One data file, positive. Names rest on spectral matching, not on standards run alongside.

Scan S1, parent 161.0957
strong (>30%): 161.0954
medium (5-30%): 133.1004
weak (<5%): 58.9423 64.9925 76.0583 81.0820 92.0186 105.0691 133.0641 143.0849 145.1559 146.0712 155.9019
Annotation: The ion is C11H13O+. (p = 1.00). RT 0.1 min.
Peak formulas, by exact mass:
  105.0691 = C8H9+ (C3H4O lost)
  133.0641 = C9H9O+ (C2H4 lost)
  133.1004 = C10H13+ (CO lost)
  143.0849 = C11H11+ (H2O lost)
  146.0712 = C10H10O+•
  161.0954 = C11H13O+ precursor

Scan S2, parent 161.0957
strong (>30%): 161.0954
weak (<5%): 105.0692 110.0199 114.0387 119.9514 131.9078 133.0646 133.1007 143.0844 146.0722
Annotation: The ion is C11H13O+. (p = 1.00). RT 0.3 min.
Peak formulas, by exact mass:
  105.0692 = C8H9+ (C3H4O lost)
  133.0646 = C9H9O+ (C2H4 lost)
  133.1007 = C10H13+ (CO lost)
  143.0844 = C11H11+ (H2O lost)
  146.0722 = C10H10O+•
  161.0954 = C11H13O+ precursor

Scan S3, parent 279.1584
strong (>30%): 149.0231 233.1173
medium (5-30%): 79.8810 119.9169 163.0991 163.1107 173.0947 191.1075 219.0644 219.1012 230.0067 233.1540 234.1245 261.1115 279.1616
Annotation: The ion is C16H23O4+. Likely class: Benzene and substituted derivatives. (p = 0.98). RT 0.5 min.
Peak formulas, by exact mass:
  149.0231 = C8H5O3+
  163.1107 = C11H15O+
  173.0947 = C12H13O+
  219.1012 = C13H15O3+ (C3H8O lost)
  234.1245 = C14H18O3+•

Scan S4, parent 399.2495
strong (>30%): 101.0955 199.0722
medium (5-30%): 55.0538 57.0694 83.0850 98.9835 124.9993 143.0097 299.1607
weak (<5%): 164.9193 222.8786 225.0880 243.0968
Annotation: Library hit: Tri(butoxyethyl)phosphate; C18H39O7P; [M+H]+; CCCCOCCOP(=O)(OCCOCCCC)OCCOCCCC. Class: Organic phosphoric acids and derivatives. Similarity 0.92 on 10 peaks. RT 0.7 min.
Peak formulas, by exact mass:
  57.0694 = C4H9+
  83.0850 = C6H11+
  98.9835 = H4O4P+
  101.0955 = C6H13O+
  124.9993 = C2H6O4P+
  143.0097 = C2H8O5P+
  199.0722 = C6H16O5P+
  225.0880 = C8H18O5P+
  299.1607 = C12H28O6P+

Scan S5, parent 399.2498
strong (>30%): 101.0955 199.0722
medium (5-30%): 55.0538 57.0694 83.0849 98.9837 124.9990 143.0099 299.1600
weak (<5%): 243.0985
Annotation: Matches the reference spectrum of Tri(butoxyethyl)phosphate. Formula C18H39O7P, ion [M+H]+, structure CCCCOCCOP(=O)(OCCOCCCC)OCCOCCCC. Class: Organic acids and derivatives / Organic phosphoric acids and derivatives. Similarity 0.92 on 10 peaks. RT 0.7 min.
Peak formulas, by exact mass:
  57.0694 = C4H9+
  83.0849 = C6H11+
  98.9837 = H4O4P+
  101.0955 = C6H13O+
  124.9990 = C2H6O4P+
  143.0099 = C2H8O5P+
  199.0722 = C6H16O5P+
  243.0985 = C8H20O6P+
  299.1600 = C12H28O6P+

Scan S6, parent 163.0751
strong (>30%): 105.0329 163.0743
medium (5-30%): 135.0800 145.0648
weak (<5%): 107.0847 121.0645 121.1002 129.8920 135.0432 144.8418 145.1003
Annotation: The ion is C10H11O2+. (p = 1.00). RT 0.9 min.
Peak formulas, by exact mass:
  105.0329 = C7H5O+ (C3H6O lost)
  107.0847 = C8H11+ (C2O2 lost)
  121.0645 = C8H9O+ (C2H2O lost)
  135.0432 = C8H7O2+ (C2H4 lost)
  135.0800 = C9H11O+ (CO lost)
  145.0648 = C10H9O+ (H2O lost)
  163.0743 = C10H11O2+ precursor

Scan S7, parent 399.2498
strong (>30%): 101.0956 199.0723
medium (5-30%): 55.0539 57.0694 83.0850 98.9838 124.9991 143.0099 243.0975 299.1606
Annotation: C18H39O7P, seen as [M+H]+. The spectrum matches Tri(butoxyethyl)phosphate, CCCCOCCOP(=O)(OCCOCCCC)OCCOCCCC (MSI level 2). Class: Organic phosphoric acids and derivatives. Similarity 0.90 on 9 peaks. RT 0.9 min.
Peak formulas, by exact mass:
  57.0694 = C4H9+
  83.0850 = C6H11+
  98.9838 = H4O4P+
  101.0956 = C6H13O+
  124.9991 = C2H6O4P+
  143.0099 = C2H8O5P+
  199.0723 = C6H16O5P+
  243.0975 = C8H20O6P+
  299.1606 = C12H28O6P+

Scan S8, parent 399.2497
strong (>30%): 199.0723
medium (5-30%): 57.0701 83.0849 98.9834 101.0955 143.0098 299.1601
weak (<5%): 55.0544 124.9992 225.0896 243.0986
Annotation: Tri(butoxyethyl)phosphate, C18H39O7P, [M+H]+, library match (level 2). SMILES CCCCOCCOP(=O)(OCCOCCCC)OCCOCCCC. (Organic phosphoric acids and derivatives). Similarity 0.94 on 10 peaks. RT 1.1 min.
Peak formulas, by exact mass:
  57.0701 = C4H9+
  83.0849 = C6H11+
  98.9834 = H4O4P+
  101.0955 = C6H13O+
  124.9992 = C2H6O4P+
  143.0098 = C2H8O5P+
  199.0723 = C6H16O5P+
  243.0986 = C8H20O6P+
  299.1601 = C12H28O6P+

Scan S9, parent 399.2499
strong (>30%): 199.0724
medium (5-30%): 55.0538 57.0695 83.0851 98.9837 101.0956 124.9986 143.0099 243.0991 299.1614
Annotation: Putatively Tri(butoxyethyl)phosphate (C18H39O7P, [M+H]+): CCCCOCCOP(=O)(OCCOCCCC)OCCOCCCC. Compound class: Organic acids and derivatives > Organic phosphoric acids and derivatives. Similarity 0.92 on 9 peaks. RT 1.1 min.
Peak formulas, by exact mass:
  57.0695 = C4H9+
  83.0851 = C6H11+
  98.9837 = H4O4P+
  101.0956 = C6H13O+
  124.9986 = C2H6O4P+
  143.0099 = C2H8O5P+
  199.0724 = C6H16O5P+
  243.0991 = C8H20O6P+
  299.1614 = C12H28O6P+

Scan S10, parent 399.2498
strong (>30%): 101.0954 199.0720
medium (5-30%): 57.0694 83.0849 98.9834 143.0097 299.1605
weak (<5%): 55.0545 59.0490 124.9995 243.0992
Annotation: Neutral formula C18H39O7P ([M+H]+); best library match Tri(butoxyethyl)phosphate, SMILES CCCCOCCOP(=O)(OCCOCCCC)OCCOCCCC. Class: Organic acids and derivatives / Organic phosphoric acids and derivatives. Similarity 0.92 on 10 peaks. RT 1.3 min.
Peak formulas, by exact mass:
  57.0694 = C4H9+
  59.0490 = C3H7O+
  83.0849 = C6H11+
  98.9834 = H4O4P+
  101.0954 = C6H13O+
  124.9995 = C2H6O4P+
  143.0097 = C2H8O5P+
  199.0720 = C6H16O5P+
  299.1605 = C12H28O6P+

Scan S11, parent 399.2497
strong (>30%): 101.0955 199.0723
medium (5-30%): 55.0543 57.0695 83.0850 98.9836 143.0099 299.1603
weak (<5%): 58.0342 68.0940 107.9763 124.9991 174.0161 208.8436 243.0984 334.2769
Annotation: [M+H]+, C18H39O7P, C(C)CCOCCOP(=O)(OCCOCCCC)OCCOCCCC, Tri(butoxyethyl)phosphate [level 2]. Compound class: Organic acids and derivatives / Organic phosphoric acids and derivatives. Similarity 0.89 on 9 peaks. RT 1.3 min.
Peak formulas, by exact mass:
  57.0695 = C4H9+
  83.0850 = C6H11+
  98.9836 = H4O4P+
  101.0955 = C6H13O+
  124.9991 = C2H6O4P+
  143.0099 = C2H8O5P+
  199.0723 = C6H16O5P+
  243.0984 = C8H20O6P+
  299.1603 = C12H28O6P+

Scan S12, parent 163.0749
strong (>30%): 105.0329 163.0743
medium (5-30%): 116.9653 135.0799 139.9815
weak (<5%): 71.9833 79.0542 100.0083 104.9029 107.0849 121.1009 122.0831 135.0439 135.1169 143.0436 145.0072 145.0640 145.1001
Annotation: The ion is C10H11O2+. (p = 1.00). RT 1.4 min.
Peak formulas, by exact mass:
  105.0329 = C7H5O+ (C3H6O lost)
  107.0849 = C8H11+ (C2O2 lost)
  135.0439 = C8H7O2+ (C2H4 lost)
  135.0799 = C9H11O+ (CO lost)
  145.0640 = C10H9O+ (H2O lost)
  163.0743 = C10H11O2+ precursor
Ranked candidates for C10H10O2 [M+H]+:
  Allyl benzoate, C=CCOC(=O)c1ccccc1 (0.30)
  Benzoylacetone, CC(=O)CC(=O)c1ccccc1 (0.17)
  not listed (0.53)

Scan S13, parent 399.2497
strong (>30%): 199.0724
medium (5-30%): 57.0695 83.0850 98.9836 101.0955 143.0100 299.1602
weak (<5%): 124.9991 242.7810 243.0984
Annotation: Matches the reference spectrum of Tri(butoxyethyl)phosphate. Formula C18H39O7P, ion [M+H]+, structure CCCCOCCOP(=O)(OCCOCCCC)OCCOCCCC. Compound class: Organic acids and derivatives / Organic phosphoric acids and derivatives. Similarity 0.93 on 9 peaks. RT 1.5 min.
Peak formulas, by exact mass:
  57.0695 = C4H9+
  83.0850 = C6H11+
  98.9836 = H4O4P+
  101.0955 = C6H13O+
  124.9991 = C2H6O4P+
  143.0100 = C2H8O5P+
  199.0724 = C6H16O5P+
  243.0984 = C8H20O6P+
  299.1602 = C12H28O6P+

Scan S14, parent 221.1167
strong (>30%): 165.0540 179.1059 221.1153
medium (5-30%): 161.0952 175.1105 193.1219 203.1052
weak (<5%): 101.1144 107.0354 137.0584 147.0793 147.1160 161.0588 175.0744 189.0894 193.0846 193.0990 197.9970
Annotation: The ion is C13H17O3+. (p = 1.00). RT 1.6 min.
Peak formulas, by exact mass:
  137.0584 = C8H9O2+ (C5H8O lost)
  147.0793 = C10H11O+ (C3H6O2 lost)
  147.1160 = C11H15+ (C2H2O3 lost)
  161.0588 = C10H9O2+ (C3H8O lost)
  161.0952 = C11H13O+ (C2H4O2 lost)
  165.0540 = C9H9O3+ (C4H8 lost)
  175.0744 = C11H11O2+ (C2H6O lost)
  175.1105 = C12H15O+ (CH2O2 lost)
  179.1059 = C11H15O2+ (C2H2O lost)
  189.0894 = C12H13O2+ (CH4O lost)
  193.0846 = C11H13O3+ (C2H4 lost)
  193.1219 = C12H17O2+ (CO lost)
  203.1052 = C13H15O2+ (H2O lost)
  221.1153 = C13H17O3+ precursor

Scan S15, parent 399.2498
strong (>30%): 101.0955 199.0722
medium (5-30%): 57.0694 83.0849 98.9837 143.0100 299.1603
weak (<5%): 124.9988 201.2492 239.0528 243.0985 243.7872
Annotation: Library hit: Tri(butoxyethyl)phosphate; C18H39O7P; [M+H]+; CCCCOCCOP(=O)(OCCOCCCC)OCCOCCCC. Compound class: Organic acids and derivatives / Organic phosphoric acids and derivatives. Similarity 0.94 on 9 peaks. RT 1.7 min.
Peak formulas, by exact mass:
  57.0694 = C4H9+ (piece *CCCC)
  83.0849 = C6H11+
  98.9837 = H4O4P+
  101.0955 = C6H13O+ (piece *CCOCCCC)
  124.9988 = C2H6O4P+
  143.0100 = C2H8O5P+
  199.0722 = C6H16O5P+
  243.0985 = C8H20O6P+
  299.1603 = C12H28O6P+ (piece *OP(=O)(OCCOCCCC)OCCOCCCC)

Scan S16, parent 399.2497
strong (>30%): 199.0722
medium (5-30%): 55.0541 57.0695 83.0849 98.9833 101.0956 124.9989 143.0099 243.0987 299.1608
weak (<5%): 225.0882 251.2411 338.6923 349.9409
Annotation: [M+H]+ of Tri(butoxyethyl)phosphate (C18H39O7P); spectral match. CCCCOCCOP(=O)(OCCOCCCC)OCCOCCCC. Class: Organic acids and derivatives / Organic phosphoric acids and derivatives. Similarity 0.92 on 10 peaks. RT 1.7 min.
Peak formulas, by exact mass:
  57.0695 = C4H9+
  83.0849 = C6H11+
  98.9833 = H4O4P+
  101.0956 = C6H13O+
  124.9989 = C2H6O4P+
  143.0099 = C2H8O5P+
  199.0722 = C6H16O5P+
  225.0882 = C8H18O5P+
  243.0987 = C8H20O6P+
  299.1608 = C12H28O6P+

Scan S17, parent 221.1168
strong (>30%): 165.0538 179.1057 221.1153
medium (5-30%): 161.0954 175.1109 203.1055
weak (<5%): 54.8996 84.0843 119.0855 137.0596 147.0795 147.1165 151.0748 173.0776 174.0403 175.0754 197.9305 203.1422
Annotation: The ion is C13H17O3+. (p = 1.00). RT 1.9 min.
Peak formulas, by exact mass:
  119.0855 = C9H11+
  137.0596 = C8H9O2+ (C5H8O lost)
  147.0795 = C10H11O+ (C3H6O2 lost)
  147.1165 = C11H15+ (C2H2O3 lost)
  151.0748 = C9H11O2+ (C4H6O lost)
  161.0954 = C11H13O+ (C2H4O2 lost)
  165.0538 = C9H9O3+ (C4H8 lost)
  175.0754 = C11H11O2+ (C2H6O lost)
  175.1109 = C12H15O+ (CH2O2 lost)
  179.1057 = C11H15O2+ (C2H2O lost)
  203.1055 = C13H15O2+ (H2O lost)
  221.1153 = C13H17O3+ precursor

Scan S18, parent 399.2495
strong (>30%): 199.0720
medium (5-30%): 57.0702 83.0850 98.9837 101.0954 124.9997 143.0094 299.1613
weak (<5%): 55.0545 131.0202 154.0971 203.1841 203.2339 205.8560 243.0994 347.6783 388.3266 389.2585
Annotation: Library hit: Tri(butoxyethyl)phosphate; C18H39O7P; [M+H]+; CCCCOCCOP(=O)(OCCOCCCC)OCCOCCCC. Belongs to Organic acids and derivatives > Organic phosphoric acids and derivatives. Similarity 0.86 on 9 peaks. RT 1.9 min.
Peak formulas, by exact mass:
  57.0702 = C4H9+
  83.0850 = C6H11+
  98.9837 = H4O4P+
  101.0954 = C6H13O+
  124.9997 = C2H6O4P+
  143.0094 = C2H8O5P+
  199.0720 = C6H16O5P+
  299.1613 = C12H28O6P+

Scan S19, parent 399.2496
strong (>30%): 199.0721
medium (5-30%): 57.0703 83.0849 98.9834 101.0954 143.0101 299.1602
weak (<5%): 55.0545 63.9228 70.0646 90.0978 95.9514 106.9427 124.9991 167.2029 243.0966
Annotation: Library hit: Tri(butoxyethyl)phosphate; C18H39O7P; [M+H]+; CCCCOCCOP(=O)(OCCOCCCC)OCCOCCCC. Class: Organic acids and derivatives > Organic phosphoric acids and derivatives. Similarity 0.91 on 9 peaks. RT 1.9 min.
Peak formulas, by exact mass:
  57.0703 = C4H9+
  83.0849 = C6H11+
  98.9834 = H4O4P+
  101.0954 = C6H13O+
  124.9991 = C2H6O4P+
  143.0101 = C2H8O5P+
  199.0721 = C6H16O5P+
  299.1602 = C12H28O6P+

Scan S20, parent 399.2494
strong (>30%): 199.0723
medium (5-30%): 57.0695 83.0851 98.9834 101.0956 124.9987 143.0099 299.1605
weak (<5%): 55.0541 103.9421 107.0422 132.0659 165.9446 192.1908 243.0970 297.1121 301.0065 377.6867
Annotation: [M+H]+, C18H39O7P, CCCCOCCOP(=O)(OCCOCCCC)OCCOCCCC, Tri(butoxyethyl)phosphate [level 2]. (Organic phosphoric acids and derivatives). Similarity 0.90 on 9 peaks. RT 2.1 min.
Peak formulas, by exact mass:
  57.0695 = C4H9+
  83.0851 = C6H11+
  98.9834 = H4O4P+
  101.0956 = C6H13O+
  124.9987 = C2H6O4P+
  143.0099 = C2H8O5P+
  199.0723 = C6H16O5P+
  299.1605 = C12H28O6P+

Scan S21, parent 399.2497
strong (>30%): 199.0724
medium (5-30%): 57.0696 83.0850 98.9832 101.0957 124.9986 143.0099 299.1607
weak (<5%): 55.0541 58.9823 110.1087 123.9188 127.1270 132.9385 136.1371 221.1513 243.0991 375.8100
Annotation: Level 2: Tri(butoxyethyl)phosphate | C18H39O7P | [M+H]+ | CCCCOCCOP(=O)(OCCOCCCC)OCCOCCCC. (Organic acids and derivatives / Organic phosphoric acids and derivatives). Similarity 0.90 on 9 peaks. RT 2.1 min.
Peak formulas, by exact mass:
  57.0696 = C4H9+
  83.0850 = C6H11+
  98.9832 = H4O4P+
  101.0957 = C6H13O+
  124.9986 = C2H6O4P+
  143.0099 = C2H8O5P+
  199.0724 = C6H16O5P+
  299.1607 = C12H28O6P+

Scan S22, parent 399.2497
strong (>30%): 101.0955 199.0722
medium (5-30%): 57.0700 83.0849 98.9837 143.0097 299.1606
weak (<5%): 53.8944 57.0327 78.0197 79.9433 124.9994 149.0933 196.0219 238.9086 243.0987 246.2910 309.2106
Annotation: C18H39O7P, seen as [M+H]+. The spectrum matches Tri(butoxyethyl)phosphate, CCCCOCCOP(=O)(OCCOCCCC)OCCOCCCC (MSI level 2). (Organic acids and derivatives > Organic phosphoric acids and derivatives). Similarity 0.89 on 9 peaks. RT 2.3 min.
Peak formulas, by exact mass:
  57.0700 = C4H9+ (piece *CCCC)
  83.0849 = C6H11+
  98.9837 = H4O4P+
  101.0955 = C6H13O+ (piece *CCOCCCC)
  124.9994 = C2H6O4P+
  143.0097 = C2H8O5P+
  199.0722 = C6H16O5P+
  243.0987 = C8H20O6P+
  299.1606 = C12H28O6P+ (piece *OP(=O)(OCCOCCCC)OCCOCCCC)

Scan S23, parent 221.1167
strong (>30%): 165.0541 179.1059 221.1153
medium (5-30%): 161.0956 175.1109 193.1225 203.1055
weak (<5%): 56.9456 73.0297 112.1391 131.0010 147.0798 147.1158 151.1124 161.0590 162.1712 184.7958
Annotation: The ion is C13H17O3+. (p = 1.00). RT 2.3 min.
Peak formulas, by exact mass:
  147.0798 = C10H11O+ (C3H6O2 lost)
  147.1158 = C11H15+ (C2H2O3 lost)
  161.0590 = C10H9O2+ (C3H8O lost)
  161.0956 = C11H13O+ (C2H4O2 lost)
  165.0541 = C9H9O3+ (C4H8 lost)
  175.1109 = C12H15O+ (CH2O2 lost)
  179.1059 = C11H15O2+ (C2H2O lost)
  203.1055 = C13H15O2+ (H2O lost)
  221.1153 = C13H17O3+ precursor

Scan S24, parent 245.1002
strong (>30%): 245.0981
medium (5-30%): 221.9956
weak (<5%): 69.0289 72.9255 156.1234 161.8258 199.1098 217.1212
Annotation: Not annotated. RT 2.4 min.

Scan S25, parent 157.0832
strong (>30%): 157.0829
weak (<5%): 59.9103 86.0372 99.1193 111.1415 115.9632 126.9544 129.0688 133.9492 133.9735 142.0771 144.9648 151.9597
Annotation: Unknown. RT 2.5 min.

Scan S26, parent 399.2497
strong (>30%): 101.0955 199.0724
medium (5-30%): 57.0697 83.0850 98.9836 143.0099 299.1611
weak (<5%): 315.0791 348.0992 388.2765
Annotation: Tri(butoxyethyl)phosphate, C18H39O7P, [M+H]+, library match (level 2). SMILES CCCCOCCOP(=O)(OCCOCCCC)OCCOCCCC. (Organic acids and derivatives > Organic phosphoric acids and derivatives). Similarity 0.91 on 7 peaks. RT 2.5 min.
Peak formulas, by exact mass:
  57.0697 = C4H9+
  83.0850 = C6H11+
  98.9836 = H4O4P+
  101.0955 = C6H13O+
  143.0099 = C2H8O5P+
  199.0724 = C6H16O5P+
  299.1611 = C12H28O6P+

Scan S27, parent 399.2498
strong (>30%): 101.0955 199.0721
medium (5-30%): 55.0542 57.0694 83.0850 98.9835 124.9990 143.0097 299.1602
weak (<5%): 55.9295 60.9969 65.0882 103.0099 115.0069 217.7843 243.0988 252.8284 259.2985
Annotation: Tri(butoxyethyl)phosphate, C18H39O7P, [M+H]+, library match (level 2). SMILES CCCCOCCOP(=O)(OCCOCCCC)OCCOCCCC. Compound class: Organic acids and derivatives / Organic phosphoric acids and derivatives. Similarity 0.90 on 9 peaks. RT 2.6 min.
Peak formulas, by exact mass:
  57.0694 = C4H9+
  83.0850 = C6H11+
  98.9835 = H4O4P+
  101.0955 = C6H13O+
  124.9990 = C2H6O4P+
  143.0097 = C2H8O5P+
  199.0721 = C6H16O5P+
  243.0988 = C8H20O6P+
  299.1602 = C12H28O6P+

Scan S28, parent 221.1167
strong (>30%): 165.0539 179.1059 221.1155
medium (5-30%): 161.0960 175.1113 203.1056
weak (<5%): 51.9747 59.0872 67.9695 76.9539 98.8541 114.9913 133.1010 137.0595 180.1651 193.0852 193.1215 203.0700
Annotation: The ion is C13H17O3+. (p = 1.00). RT 2.7 min.
Peak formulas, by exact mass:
  133.1010 = C10H13+ (C3H4O3 lost)
  137.0595 = C8H9O2+ (C5H8O lost)
  161.0960 = C11H13O+ (C2H4O2 lost)
  165.0539 = C9H9O3+ (C4H8 lost)
  175.1113 = C12H15O+ (CH2O2 lost)
  179.1059 = C11H15O2+ (C2H2O lost)
  193.0852 = C11H13O3+ (C2H4 lost)
  193.1215 = C12H17O2+ (CO lost)
  203.1056 = C13H15O2+ (H2O lost)
  221.1155 = C13H17O3+ precursor

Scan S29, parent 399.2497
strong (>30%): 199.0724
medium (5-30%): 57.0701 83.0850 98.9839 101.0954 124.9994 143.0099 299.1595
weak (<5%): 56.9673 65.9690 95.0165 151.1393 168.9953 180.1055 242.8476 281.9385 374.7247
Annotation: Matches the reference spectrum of Tri(butoxyethyl)phosphate. Formula C18H39O7P, ion [M+H]+, structure CCCCOCCOP(=O)(OCCOCCCC)OCCOCCCC. Belongs to Organic phosphoric acids and derivatives. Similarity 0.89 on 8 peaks. RT 2.7 min.
Peak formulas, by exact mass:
  57.0701 = C4H9+
  83.0850 = C6H11+
  98.9839 = H4O4P+
  101.0954 = C6H13O+
  124.9994 = C2H6O4P+
  143.0099 = C2H8O5P+
  199.0724 = C6H16O5P+
  299.1595 = C12H28O6P+

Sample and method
Source given for the study: environmental samples
Acquired on: Q Exactive
Sample: material: deep seawater dissolved organic matter; setting: GOSHIP cruise, Pacific, deep water (>500 m)
Study: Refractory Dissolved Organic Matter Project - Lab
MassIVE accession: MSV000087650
